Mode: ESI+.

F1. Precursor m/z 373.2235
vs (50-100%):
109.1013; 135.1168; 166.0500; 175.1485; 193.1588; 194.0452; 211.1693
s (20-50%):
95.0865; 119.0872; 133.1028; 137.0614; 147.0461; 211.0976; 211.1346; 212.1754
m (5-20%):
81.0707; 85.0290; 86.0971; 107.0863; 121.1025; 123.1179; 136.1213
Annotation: Ion formula probably C19H33O7+. Retention 163 s.
Peak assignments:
  81.0707 C6H9+
  85.0290 C4H5O2+
  95.0865 C7H11+
  107.0863 C8H11+
  109.1013 C8H13+
  135.1168 C10H15+
  175.1485 C13H19+
  193.1588 C13H21O+
  211.0976 C11H15O4+
  211.1693 C13H23O2+

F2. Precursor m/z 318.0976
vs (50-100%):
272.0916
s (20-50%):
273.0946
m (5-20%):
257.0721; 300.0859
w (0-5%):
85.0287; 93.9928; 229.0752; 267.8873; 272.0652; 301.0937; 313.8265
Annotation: Likely formula C16H15NO6 ([M+H]+, ion C16H16NO6+). Retention 166 s.
Peak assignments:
  272.0916 C15H14NO4+ (CH2O2 lost)
  300.0859 C16H14NO5+ (H2O lost)

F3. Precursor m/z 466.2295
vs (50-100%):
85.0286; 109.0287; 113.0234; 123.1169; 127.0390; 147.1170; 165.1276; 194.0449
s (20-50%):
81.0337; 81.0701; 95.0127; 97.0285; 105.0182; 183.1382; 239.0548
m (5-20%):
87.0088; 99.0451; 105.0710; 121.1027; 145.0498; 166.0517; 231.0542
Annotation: The ion is C20H36NO11+. Retention 180 s.
Peak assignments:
  81.0337 C5H5O+
  81.0701 C6H9+
  85.0286 C4H5O2+
  95.0127 C5H3O2+
  97.0285 C5H5O2+
  99.0451 C5H7O2+
  105.0182 C3H5O4+
  109.0287 C6H5O2+
  113.0234 C5H5O3+
  123.1169 C9H15+
  127.0390 C6H7O3+
  145.0498 C6H9O4+
  147.1170 C11H15+
  165.1276 C11H17O+
  183.1382 C11H19O2+
  194.0449 C9H8NO4+
  239.0548 C11H11O6+

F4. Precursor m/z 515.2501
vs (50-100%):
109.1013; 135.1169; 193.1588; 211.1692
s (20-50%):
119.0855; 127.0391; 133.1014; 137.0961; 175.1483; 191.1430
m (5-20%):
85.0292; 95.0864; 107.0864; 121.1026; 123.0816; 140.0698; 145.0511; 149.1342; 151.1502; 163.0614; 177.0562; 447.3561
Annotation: The ion is C25H39O11+. Retention 181 s.
Peak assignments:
  85.0292 C4H5O2+
  95.0864 C7H11+
  107.0864 C8H11+
  109.1013 C8H13+
  119.0855 C9H11+
  127.0391 C6H7O3+
  133.1014 C10H13+
  135.1169 C10H15+
  137.0961 C9H13O+
  175.1483 C13H19+
  191.1430 C13H19O+
  193.1588 C13H21O+
  211.1692 C13H23O2+

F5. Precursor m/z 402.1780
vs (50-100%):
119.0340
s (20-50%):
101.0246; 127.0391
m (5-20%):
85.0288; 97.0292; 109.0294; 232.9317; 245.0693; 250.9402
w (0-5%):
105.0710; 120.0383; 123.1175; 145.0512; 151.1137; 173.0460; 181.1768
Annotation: Likely formula C18H24O9 ([M+NH4]+, ion C18H28NO9+). Retention 190 s.
Structure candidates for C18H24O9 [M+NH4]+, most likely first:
  0.19 COC(=O)CC(=O)OCC1OC(OCCc2ccccc2)C(O)C(O)C1O (in silico)
  0.81 other
Peak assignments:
  85.0288 C4H5O2+
  97.0292 C5H5O2+
  109.0294 C6H5O2+
  119.0340 C4H7O4+
  123.1175 C9H15+
  127.0391 C6H7O3+

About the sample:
Source: Zea mays with Bacillus subtilis
Instrument: Q-Exactive
Study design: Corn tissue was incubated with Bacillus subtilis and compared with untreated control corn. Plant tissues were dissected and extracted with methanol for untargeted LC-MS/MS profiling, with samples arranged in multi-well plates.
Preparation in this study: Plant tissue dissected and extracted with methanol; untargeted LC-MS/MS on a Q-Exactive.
Extract: methanol
Treatment: Bacillus subtilis inoculation
Material: corn plant tissue
Data set: Corn-Bacillus Interaction V
